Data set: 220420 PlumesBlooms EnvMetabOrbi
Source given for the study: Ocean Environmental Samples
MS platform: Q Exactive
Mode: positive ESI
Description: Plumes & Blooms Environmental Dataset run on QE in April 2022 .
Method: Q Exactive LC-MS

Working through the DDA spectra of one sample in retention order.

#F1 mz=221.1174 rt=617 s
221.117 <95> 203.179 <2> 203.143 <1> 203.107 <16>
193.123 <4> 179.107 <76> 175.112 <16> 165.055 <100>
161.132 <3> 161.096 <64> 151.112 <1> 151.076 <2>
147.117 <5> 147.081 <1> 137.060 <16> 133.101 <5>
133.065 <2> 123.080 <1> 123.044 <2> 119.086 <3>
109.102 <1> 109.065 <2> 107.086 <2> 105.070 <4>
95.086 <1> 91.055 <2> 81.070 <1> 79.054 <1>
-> Ion formula C13H17O3+; adduct and structure open. Estimated probability 1.00.
Assigned peaks: 105.070 = C8H9+ | 133.101 = C10H13+ loss of C3H4O3 | 137.060 = C8H9O2+ loss of C5H8O | 147.117 = C11H15+ loss of C2H2O3 | 161.096 = C11H13O+ loss of C2H4O2 | 165.055 = C9H9O3+ loss of C4H8 | 175.112 = C12H15O+ loss of CH2O2 | 179.107 = C11H15O2+ loss of C2H2O | 193.123 = C12H17O2+ loss of CO | 203.107 = C13H15O2+ loss of H2O | 221.117 = C13H17O3+ precursor

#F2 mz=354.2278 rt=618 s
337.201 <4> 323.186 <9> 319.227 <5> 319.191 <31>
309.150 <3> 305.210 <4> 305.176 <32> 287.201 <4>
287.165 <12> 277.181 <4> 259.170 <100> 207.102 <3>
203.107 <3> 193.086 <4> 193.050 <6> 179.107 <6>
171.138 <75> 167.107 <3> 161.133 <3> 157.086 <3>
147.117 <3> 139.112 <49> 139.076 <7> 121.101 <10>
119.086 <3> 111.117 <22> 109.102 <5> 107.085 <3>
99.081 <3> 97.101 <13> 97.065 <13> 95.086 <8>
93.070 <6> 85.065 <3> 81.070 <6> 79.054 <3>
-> Likely formula C19H28O5 ([M+NH4]+, ion C19H32NO5+). Estimated probability 0.89.
Assigned peaks: 81.070 = C6H9+ | 93.070 = C7H9+ | 95.086 = C7H11+ | 97.065 = C6H9O+ | 97.101 = C7H13+ | 109.102 = C8H13+ | 111.117 = C8H15+ | 121.101 = C9H13+ | 139.076 = C8H11O2+ | 139.112 = C9H15O+ | 171.138 = C10H19O2+ | 179.107 = C11H15O2+ | 193.050 = C10H9O4+ | 259.170 = C17H23O2+ loss of C2H9NO3 | 287.165 = C18H23O3+ loss of CH9NO2 | 305.176 = C18H25O4+ loss of CH7NO | 319.191 = C19H27O4+ loss of H2O + NH3 | 323.186 = C18H27O5+ loss of CH5N | 337.201 = C19H29O5+ loss of NH3

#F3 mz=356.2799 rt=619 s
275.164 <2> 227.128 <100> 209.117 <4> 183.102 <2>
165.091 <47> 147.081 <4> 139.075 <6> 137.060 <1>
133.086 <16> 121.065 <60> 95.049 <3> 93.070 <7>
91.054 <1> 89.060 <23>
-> Ion formula C20H38NO4+; adduct and structure open. Estimated probability 1.00.
Assigned peaks: 93.070 = C7H9+ | 121.065 = C8H9O+ | 139.075 = C8H11O2+ | 165.091 = C10H13O2+ | 227.128 = C12H19O4+

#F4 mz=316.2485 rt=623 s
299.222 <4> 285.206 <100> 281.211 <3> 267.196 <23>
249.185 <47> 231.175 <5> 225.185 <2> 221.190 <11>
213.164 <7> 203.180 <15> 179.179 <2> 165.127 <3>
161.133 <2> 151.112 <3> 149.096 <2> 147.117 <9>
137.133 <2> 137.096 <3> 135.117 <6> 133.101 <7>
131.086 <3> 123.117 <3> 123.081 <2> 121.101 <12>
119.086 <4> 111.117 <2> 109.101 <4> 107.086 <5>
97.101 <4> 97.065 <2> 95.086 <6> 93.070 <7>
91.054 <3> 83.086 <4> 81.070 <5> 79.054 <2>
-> Ion formula C17H34NO4+; adduct and structure open. Estimated probability 1.00.
Assigned peaks: 81.070 = C6H9+ | 93.070 = C7H9+ | 95.086 = C7H11+ | 97.101 = C7H13+ | 107.086 = C8H11+ | 109.101 = C8H13+ | 119.086 = C9H11+ | 121.101 = C9H13+ | 133.101 = C10H13+ | 135.117 = C10H15+ | 147.117 = C11H15+ | 203.180 = C15H23+ | 213.164 = C16H21+ | 221.190 = C15H25O+ loss of C2H9NO3 | 231.175 = C16H23O+ loss of CH11NO3 | 249.185 = C16H25O2+ loss of CH9NO2 | 267.196 = C16H27O3+ loss of CH7NO | 285.206 = C16H29O4+ loss of CH5N

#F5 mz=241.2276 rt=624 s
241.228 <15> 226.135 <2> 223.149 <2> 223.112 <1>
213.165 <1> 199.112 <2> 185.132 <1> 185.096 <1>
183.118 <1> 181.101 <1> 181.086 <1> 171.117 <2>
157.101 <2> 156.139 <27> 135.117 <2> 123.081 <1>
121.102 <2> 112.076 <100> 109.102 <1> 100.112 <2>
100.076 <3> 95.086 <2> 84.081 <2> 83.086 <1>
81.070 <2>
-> Ion formula C14H29N2O+; adduct and structure open. Estimated probability 0.99.
Assigned peaks: 112.076 = C6H10NO+ | 156.139 = C9H18NO+ loss of C5H11N | 241.228 = C14H29N2O+ precursor
Candidates for C14H28N2O [M+H]+, with the chance of each: 30% N,N-dibutylpiperidine-1-carboxamide, CCCCN(CCCC)C(=O)N1CCCCC1 | 70% not listed

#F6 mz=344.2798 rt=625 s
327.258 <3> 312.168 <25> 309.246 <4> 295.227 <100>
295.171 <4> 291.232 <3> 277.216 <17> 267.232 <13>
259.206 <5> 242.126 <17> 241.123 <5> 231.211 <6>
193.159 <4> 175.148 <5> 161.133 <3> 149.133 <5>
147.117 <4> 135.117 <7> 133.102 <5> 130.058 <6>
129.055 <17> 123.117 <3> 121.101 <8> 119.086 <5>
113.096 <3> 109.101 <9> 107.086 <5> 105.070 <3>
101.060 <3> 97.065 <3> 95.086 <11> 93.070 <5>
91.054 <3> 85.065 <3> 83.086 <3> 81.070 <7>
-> Likely formula C19H34O4 ([M+NH4]+, ion C19H38NO4+). Likely class: Fatty Acyls. Estimated probability 0.95.
Assigned peaks: 81.070 = C6H9+ | 93.070 = C7H9+ | 95.086 = C7H11+ | 107.086 = C8H11+ | 109.101 = C8H13+ | 119.086 = C9H11+ | 121.101 = C9H13+ | 129.055 = C6H9O3+ | 133.102 = C10H13+ | 135.117 = C10H15+ | 147.117 = C11H15+ | 149.133 = C11H17+ | 175.148 = C13H19+ | 231.211 = C17H27+ | 259.206 = C18H27O+ loss of CH11NO3 | 267.232 = C17H31O2+ loss of C2H7NO2 | 277.216 = C18H29O2+ loss of CH9NO2 | 295.227 = C18H31O3+ loss of CH7NO

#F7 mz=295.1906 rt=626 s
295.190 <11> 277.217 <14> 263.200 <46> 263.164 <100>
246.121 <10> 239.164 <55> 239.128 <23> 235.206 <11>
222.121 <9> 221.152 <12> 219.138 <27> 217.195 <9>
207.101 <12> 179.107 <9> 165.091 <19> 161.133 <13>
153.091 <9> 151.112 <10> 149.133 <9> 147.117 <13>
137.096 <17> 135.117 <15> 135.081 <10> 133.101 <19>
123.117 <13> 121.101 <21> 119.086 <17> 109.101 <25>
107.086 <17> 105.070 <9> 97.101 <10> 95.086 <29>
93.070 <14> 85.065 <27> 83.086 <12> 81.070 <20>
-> Ion formula C17H27O4+; adduct and structure open. May be an in-source fragment. Estimated probability 1.00.
Assigned peaks: 81.070 = C6H9+ | 83.086 = C6H11+ | 85.065 = C5H9O+ | 93.070 = C7H9+ | 95.086 = C7H11+ | 97.101 = C7H13+ | 105.070 = C8H9+ | 107.086 = C8H11+ | 109.101 = C8H13+ | 119.086 = C9H11+ | 121.101 = C9H13+ | 123.117 = C9H15+ | 133.101 = C10H13+ | 135.081 = C9H11O+ | 135.117 = C10H15+ | 137.096 = C9H13O+ | 147.117 = C11H15+ | 149.133 = C11H17+ | 151.112 = C10H15O+ | 153.091 = C9H13O2+ | 161.133 = C12H17+ | 165.091 = C10H13O2+ | 179.107 = C11H15O2+ | 207.101 = C12H15O3+ loss of C5H12O | 217.195 = C16H25+ loss of CH2O4 | 219.138 = C14H19O2+ loss of C3H8O2 | 239.128 = C13H19O4+ loss of C4H8 | 239.164 = C14H23O3+ loss of C3H4O | 263.164 = C16H23O3+ loss of CH4O | 295.190 = C17H27O4+ precursor

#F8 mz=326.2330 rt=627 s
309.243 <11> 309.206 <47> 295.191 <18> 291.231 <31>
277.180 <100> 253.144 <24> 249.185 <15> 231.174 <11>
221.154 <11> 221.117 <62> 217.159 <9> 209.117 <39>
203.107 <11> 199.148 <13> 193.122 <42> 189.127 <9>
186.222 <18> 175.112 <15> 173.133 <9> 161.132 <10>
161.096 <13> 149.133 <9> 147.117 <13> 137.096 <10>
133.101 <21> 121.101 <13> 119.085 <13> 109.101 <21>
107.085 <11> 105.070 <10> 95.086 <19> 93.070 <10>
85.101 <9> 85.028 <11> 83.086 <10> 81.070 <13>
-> Likely formula C18H28O4 ([M+NH4]+, ion C18H32NO4+). Estimated probability 0.95.
Assigned peaks: 81.070 = C6H9+ | 83.086 = C6H11+ | 85.028 = C4H5O2+ | 85.101 = C6H13+ | 93.070 = C7H9+ | 95.086 = C7H11+ | 105.070 = C8H9+ | 107.085 = C8H11+ | 109.101 = C8H13+ | 119.085 = C9H11+ | 121.101 = C9H13+ | 133.101 = C10H13+ | 137.096 = C9H13O+ | 147.117 = C11H15+ | 149.133 = C11H17+ | 161.096 = C11H13O+ | 161.132 = C12H17+ | 173.133 = C13H17+ | 175.112 = C12H15O+ | 186.222 = C12H28N+ | 193.122 = C12H17O2+ | 199.148 = C15H19+ | 209.117 = C12H17O3+ | 217.159 = C15H21O+ | 221.154 = C14H21O2+ | 231.174 = C16H23O+ loss of C2H9NO3 | 249.185 = C16H25O2+ loss of C2H7NO2 | 253.144 = C14H21O4+ loss of C4H11N | 277.180 = C17H25O3+ loss of CH7NO | 295.191 = C17H27O4+ loss of CH5N | 309.206 = C18H29O4+ loss of NH3

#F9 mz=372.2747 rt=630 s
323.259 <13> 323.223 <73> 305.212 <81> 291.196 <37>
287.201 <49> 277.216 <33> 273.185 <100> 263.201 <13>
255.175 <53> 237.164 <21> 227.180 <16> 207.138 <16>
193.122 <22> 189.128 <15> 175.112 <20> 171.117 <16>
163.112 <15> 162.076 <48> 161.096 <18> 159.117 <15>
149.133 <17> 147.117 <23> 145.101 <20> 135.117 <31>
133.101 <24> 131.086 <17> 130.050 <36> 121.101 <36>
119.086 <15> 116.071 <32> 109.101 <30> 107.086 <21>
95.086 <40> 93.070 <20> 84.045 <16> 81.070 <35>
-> Ion formula C20H38NO5+; adduct and structure open. Estimated probability 1.00.
Assigned peaks: 81.070 = C6H9+ | 93.070 = C7H9+ | 95.086 = C7H11+ | 107.086 = C8H11+ | 109.101 = C8H13+ | 119.086 = C9H11+ | 121.101 = C9H13+ | 131.086 = C10H11+ | 133.101 = C10H13+ | 135.117 = C10H15+ | 145.101 = C11H13+ | 147.117 = C11H15+ | 149.133 = C11H17+ | 159.117 = C12H15+ | 161.096 = C11H13O+ | 162.076 = C6H12NO4+ | 163.112 = C11H15O+ | 171.117 = C13H15+ | 175.112 = C12H15O+ | 189.128 = C13H17O+ | 193.122 = C12H17O2+ | 227.180 = C17H23+ | 255.175 = C18H23O+ | 263.201 = C17H27O2+ | 273.185 = C18H25O2+ loss of C2H13NO3 | 277.216 = C18H29O2+ loss of C2H9NO3 | 287.201 = C19H27O2+ loss of CH11NO3 | 291.196 = C18H27O3+ loss of C2H11NO2 | 305.212 = C19H29O3+ loss of CH9NO2

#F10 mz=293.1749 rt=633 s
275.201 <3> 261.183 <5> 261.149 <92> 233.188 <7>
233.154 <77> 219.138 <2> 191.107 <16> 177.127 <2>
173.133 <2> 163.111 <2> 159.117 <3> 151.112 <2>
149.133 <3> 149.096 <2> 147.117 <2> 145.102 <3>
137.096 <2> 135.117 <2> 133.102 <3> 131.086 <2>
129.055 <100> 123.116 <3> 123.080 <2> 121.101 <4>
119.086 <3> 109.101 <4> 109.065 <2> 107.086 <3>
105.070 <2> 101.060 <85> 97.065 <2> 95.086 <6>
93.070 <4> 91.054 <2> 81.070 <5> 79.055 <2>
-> Likely formula C17H24O4 ([M+H]+, ion C17H25O4+). Estimated probability 0.99.
Assigned peaks: 81.070 = C6H9+ | 95.086 = C7H11+ | 101.060 = C5H9O2+ | 129.055 = C6H9O3+ | 191.107 = C12H15O2+ | 233.154 = C15H21O2+ loss of C2H4O2 | 261.149 = C16H21O3+ loss of CH4O
Candidates for C17H24O4 [M+H]+, with the chance of each: 11% COC(=O)CCCC(=O)c1cc(C(C)C)c(OC)cc1C | 6% methyl 5-(4-ethoxy-2,3,6-trimethylphenyl)-5-oxopentanoate, CCOc1cc(C)c(C(=O)CCCC(=O)OC)c(C)c1C | 83% not listed

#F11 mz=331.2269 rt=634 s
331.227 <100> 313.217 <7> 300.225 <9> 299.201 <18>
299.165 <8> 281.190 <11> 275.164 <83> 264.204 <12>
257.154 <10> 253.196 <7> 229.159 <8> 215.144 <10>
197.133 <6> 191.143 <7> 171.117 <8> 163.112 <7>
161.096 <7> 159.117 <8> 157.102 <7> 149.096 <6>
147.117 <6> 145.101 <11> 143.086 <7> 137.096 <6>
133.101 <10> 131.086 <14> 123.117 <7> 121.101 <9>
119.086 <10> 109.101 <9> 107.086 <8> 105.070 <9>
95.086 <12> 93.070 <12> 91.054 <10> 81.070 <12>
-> Ion formula C21H31O3+; adduct and structure open. Estimated probability 1.00.
Assigned peaks: 81.070 = C6H9+ | 91.054 = C7H7+ | 93.070 = C7H9+ | 95.086 = C7H11+ | 105.070 = C8H9+ | 107.086 = C8H11+ | 109.101 = C8H13+ | 119.086 = C9H11+ | 121.101 = C9H13+ | 123.117 = C9H15+ | 131.086 = C10H11+ | 133.101 = C10H13+ | 137.096 = C9H13O+ | 143.086 = C11H11+ | 145.101 = C11H13+ | 147.117 = C11H15+ | 149.096 = C10H13O+ | 157.102 = C12H13+ | 159.117 = C12H15+ | 161.096 = C11H13O+ | 163.112 = C11H15O+ | 171.117 = C13H15+ | 191.143 = C13H19O+ | 197.133 = C15H17+ | 215.144 = C15H19O+ | 229.159 = C16H21O+ | 253.196 = C19H25+ loss of C2H6O3 | 257.154 = C17H21O2+ loss of C4H10O | 275.164 = C17H23O3+ loss of C4H8 | 281.190 = C20H25O+ loss of CH6O2 | 299.201 = C20H27O2+ loss of CH4O | 313.217 = C21H29O2+ loss of H2O | 331.227 = C21H31O3+ precursor

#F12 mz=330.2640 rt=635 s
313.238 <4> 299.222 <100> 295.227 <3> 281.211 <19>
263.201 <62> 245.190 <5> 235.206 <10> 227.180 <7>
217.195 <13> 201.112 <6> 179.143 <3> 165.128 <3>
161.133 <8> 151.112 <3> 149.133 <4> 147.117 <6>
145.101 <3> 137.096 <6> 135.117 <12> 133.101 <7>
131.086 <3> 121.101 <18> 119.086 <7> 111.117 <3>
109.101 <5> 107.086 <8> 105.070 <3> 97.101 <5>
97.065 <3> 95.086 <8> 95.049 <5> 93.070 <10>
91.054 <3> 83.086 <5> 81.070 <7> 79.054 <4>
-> Ion formula C18H36NO4+; adduct and structure open. Estimated probability 1.00.
Assigned peaks: 79.054 = C6H7+ | 81.070 = C6H9+ | 83.086 = C6H11+ | 93.070 = C7H9+ | 95.049 = C6H7O+ | 95.086 = C7H11+ | 97.101 = C7H13+ | 107.086 = C8H11+ | 109.101 = C8H13+ | 119.086 = C9H11+ | 121.101 = C9H13+ | 133.101 = C10H13+ | 135.117 = C10H15+ | 137.096 = C9H13O+ | 147.117 = C11H15+ | 161.133 = C12H17+ | 201.112 = C10H17O4+ | 217.195 = C16H25+ | 227.180 = C17H23+ | 235.206 = C16H27O+ loss of C2H9NO3 | 245.190 = C17H25O+ loss of CH11NO3 | 263.201 = C17H27O2+ loss of CH9NO2 | 281.211 = C17H29O3+ loss of CH7NO | 299.222 = C17H31O4+ loss of CH5N

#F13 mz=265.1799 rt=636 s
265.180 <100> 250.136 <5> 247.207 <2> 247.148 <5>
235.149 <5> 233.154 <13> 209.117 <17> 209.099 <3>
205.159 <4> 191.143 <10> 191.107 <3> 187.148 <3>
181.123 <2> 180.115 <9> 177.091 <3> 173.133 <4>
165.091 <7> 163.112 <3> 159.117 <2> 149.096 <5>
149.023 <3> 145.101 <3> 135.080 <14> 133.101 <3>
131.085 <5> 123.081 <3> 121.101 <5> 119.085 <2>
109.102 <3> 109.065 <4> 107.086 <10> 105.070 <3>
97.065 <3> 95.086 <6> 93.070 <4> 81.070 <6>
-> Ion formula C16H25O3+; adduct and structure open. Estimated probability 0.99.
Assigned peaks: 81.070 = C6H9+ | 93.070 = C7H9+ | 95.086 = C7H11+ | 97.065 = C6H9O+ | 105.070 = C8H9+ | 107.086 = C8H11+ | 109.065 = C7H9O+ | 109.102 = C8H13+ | 119.085 = C9H11+ | 121.101 = C9H13+ | 123.081 = C8H11O+ | 131.085 = C10H11+ | 133.101 = C10H13+ | 135.080 = C9H11O+ | 145.101 = C11H13+ | 149.096 = C10H13O+ | 159.117 = C12H15+ | 163.112 = C11H15O+ | 165.091 = C10H13O2+ | 173.133 = C13H17+ loss of C3H8O3 | 177.091 = C11H13O2+ loss of C5H12O | 180.115 = C11H16O2+• | 181.123 = C11H17O2+ loss of C5H8O | 187.148 = C14H19+ loss of C2H6O3 | 191.107 = C12H15O2+ loss of C4H10O | 191.143 = C13H19O+ loss of C3H6O2 | 205.159 = C14H21O+ loss of C2H4O2 | 209.117 = C12H17O3+ loss of C4H8 | 233.154 = C15H21O2+ loss of CH4O | 265.180 = C16H25O3+ precursor

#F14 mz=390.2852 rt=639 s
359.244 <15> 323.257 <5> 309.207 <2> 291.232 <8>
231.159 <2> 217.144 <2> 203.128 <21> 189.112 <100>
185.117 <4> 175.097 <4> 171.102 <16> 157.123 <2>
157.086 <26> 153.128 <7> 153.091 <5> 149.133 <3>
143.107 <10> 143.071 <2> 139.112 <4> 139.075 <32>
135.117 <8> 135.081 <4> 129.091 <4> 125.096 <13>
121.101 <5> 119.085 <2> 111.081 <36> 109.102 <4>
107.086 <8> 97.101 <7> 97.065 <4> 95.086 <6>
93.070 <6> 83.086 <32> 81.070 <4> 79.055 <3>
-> Likely formula C20H36O6 ([M+NH4]+, ion C20H40NO6+). Estimated probability 0.90.
Assigned peaks: 81.070 = C6H9+ | 83.086 = C6H11+ | 93.070 = C7H9+ | 95.086 = C7H11+ | 97.065 = C6H9O+ | 97.101 = C7H13+ | 107.086 = C8H11+ | 111.081 = C7H11O+ | 121.101 = C9H13+ | 125.096 = C8H13O+ | 135.117 = C10H15+ | 139.075 = C8H11O2+ | 143.107 = C8H15O2+ | 153.091 = C9H13O2+ | 153.128 = C10H17O+ | 157.086 = C8H13O3+ | 171.102 = C9H15O3+ | 175.097 = C8H15O4+ | 189.112 = C9H17O4+ | 203.128 = C10H19O4+ | 291.232 = C19H31O2+ loss of CH9NO4 | 359.244 = C19H35O6+ loss of CH5N

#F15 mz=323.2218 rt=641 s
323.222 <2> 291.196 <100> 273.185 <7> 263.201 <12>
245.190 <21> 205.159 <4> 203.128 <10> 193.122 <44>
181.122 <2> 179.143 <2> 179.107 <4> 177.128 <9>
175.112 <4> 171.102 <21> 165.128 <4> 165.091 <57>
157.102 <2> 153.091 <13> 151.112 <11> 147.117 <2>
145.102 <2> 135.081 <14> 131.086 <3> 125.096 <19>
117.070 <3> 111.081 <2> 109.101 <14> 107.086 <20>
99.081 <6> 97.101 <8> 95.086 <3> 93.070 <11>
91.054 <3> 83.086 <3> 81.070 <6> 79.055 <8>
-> Likely formula C19H30O4 ([M+H]+, ion C19H31O4+). Estimated probability 0.97.
Assigned peaks: 79.055 = C6H7+ | 81.070 = C6H9+ | 93.070 = C7H9+ | 97.101 = C7H13+ | 99.081 = C6H11O+ | 107.086 = C8H11+ | 109.101 = C8H13+ | 125.096 = C8H13O+ | 135.081 = C9H11O+ | 151.112 = C10H15O+ | 153.091 = C9H13O2+ | 165.091 = C10H13O2+ | 171.102 = C9H15O3+ | 177.128 = C12H17O+ | 193.122 = C12H17O2+ | 203.128 = C10H19O4+ | 245.190 = C17H25O+ loss of C2H6O3 | 263.201 = C17H27O2+ loss of C2H4O2 | 273.185 = C18H25O2+ loss of CH6O2 | 291.196 = C18H27O3+ loss of CH4O | 323.222 = C19H31O4+ precursor

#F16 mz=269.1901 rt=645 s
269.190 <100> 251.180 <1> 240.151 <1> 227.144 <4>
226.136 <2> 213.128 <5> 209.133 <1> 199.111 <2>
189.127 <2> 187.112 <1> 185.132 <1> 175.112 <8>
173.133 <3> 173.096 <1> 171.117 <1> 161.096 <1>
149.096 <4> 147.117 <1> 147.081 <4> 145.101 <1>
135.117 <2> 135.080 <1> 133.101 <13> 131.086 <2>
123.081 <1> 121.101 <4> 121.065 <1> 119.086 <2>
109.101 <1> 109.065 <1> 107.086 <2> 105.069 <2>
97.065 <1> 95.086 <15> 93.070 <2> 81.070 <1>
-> Ion formula C19H25O+; adduct and structure open. Estimated probability 1.00.
Assigned peaks: 81.070 = C6H9+ | 93.070 = C7H9+ | 95.086 = C7H11+ | 97.065 = C6H9O+ | 105.069 = C8H9+ | 107.086 = C8H11+ | 109.065 = C7H9O+ | 109.101 = C8H13+ | 119.086 = C9H11+ | 121.065 = C8H9O+ | 121.101 = C9H13+ | 123.081 = C8H11O+ | 131.086 = C10H11+ | 133.101 = C10H13+ | 135.080 = C9H11O+ | 135.117 = C10H15+ | 145.101 = C11H13+ | 147.081 = C10H11O+ | 147.117 = C11H15+ | 149.096 = C10H13O+ | 161.096 = C11H13O+ | 171.117 = C13H15+ loss of C6H10O | 173.096 = C12H13O+ loss of C7H12 | 173.133 = C13H17+ loss of C6H8O | 175.112 = C12H15O+ loss of C7H10 | 185.132 = C14H17+ loss of C5H8O | 187.112 = C13H15O+ loss of C6H10 | 189.127 = C13H17O+ loss of C6H8 | 199.111 = C14H15O+ loss of C5H10 | 209.133 = C16H17+ loss of C3H8O | 213.128 = C15H17O+ loss of C4H8 | 226.136 = C16H18O+• | 227.144 = C16H19O+ loss of C3H6 | 251.180 = C19H23+ loss of H2O | 269.190 = C19H25O+ precursor

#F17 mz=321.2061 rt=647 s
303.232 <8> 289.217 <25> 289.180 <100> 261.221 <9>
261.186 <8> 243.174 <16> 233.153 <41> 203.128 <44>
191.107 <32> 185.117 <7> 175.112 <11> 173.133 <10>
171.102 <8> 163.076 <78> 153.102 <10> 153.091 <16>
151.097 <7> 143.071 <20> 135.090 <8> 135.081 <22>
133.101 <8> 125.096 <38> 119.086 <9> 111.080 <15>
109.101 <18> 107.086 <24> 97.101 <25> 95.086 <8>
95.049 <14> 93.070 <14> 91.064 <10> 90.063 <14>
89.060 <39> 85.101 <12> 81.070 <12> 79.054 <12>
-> Likely formula C19H28O4 ([M+H]+, ion C19H29O4+). Estimated probability 0.93.
Assigned peaks: 79.054 = C6H7+ | 81.070 = C6H9+ | 85.101 = C6H13+ | 93.070 = C7H9+ | 95.049 = C6H7O+ | 95.086 = C7H11+ | 97.101 = C7H13+ | 107.086 = C8H11+ | 109.101 = C8H13+ | 111.080 = C7H11O+ | 119.086 = C9H11+ | 125.096 = C8H13O+ | 133.101 = C10H13+ | 135.081 = C9H11O+ | 143.071 = C7H11O3+ | 151.097 = C6H15O4+ | 153.091 = C9H13O2+ | 163.076 = C10H11O2+ | 171.102 = C9H15O3+ | 173.133 = C13H17+ | 175.112 = C12H15O+ | 185.117 = C10H17O3+ | 191.107 = C12H15O2+ | 203.128 = C10H19O4+ | 233.153 = C15H21O2+ loss of C4H8O2 | 243.174 = C17H23O+ loss of C2H6O3 | 289.180 = C18H25O3+ loss of CH4O

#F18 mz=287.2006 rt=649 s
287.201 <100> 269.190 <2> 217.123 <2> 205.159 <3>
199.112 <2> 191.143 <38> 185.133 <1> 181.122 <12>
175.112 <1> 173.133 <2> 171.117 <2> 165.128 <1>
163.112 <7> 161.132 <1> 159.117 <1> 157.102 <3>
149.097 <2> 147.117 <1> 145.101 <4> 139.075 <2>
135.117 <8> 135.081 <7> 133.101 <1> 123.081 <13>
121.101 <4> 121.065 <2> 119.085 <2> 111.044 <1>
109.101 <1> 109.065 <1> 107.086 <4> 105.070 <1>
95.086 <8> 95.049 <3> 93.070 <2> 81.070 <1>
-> Ion formula C19H27O2+; adduct and structure open. Estimated probability 1.00.
Assigned peaks: 93.070 = C7H9+ | 95.049 = C6H7O+ | 95.086 = C7H11+ | 107.086 = C8H11+ | 119.085 = C9H11+ | 121.065 = C8H9O+ | 121.101 = C9H13+ | 123.081 = C8H11O+ | 135.081 = C9H11O+ | 135.117 = C10H15+ | 139.075 = C8H11O2+ | 145.101 = C11H13+ | 149.097 = C10H13O+ | 157.102 = C12H13+ | 163.112 = C11H15O+ | 171.117 = C13H15+ | 173.133 = C13H17+ | 181.122 = C11H17O2+ | 191.143 = C13H19O+ loss of C6H8O | 199.112 = C14H15O+ loss of C5H12O | 205.159 = C14H21O+ loss of C5H6O | 217.123 = C14H17O2+ loss of C5H10 | 269.190 = C19H25O+ loss of H2O | 287.201 = C19H27O2+ precursor
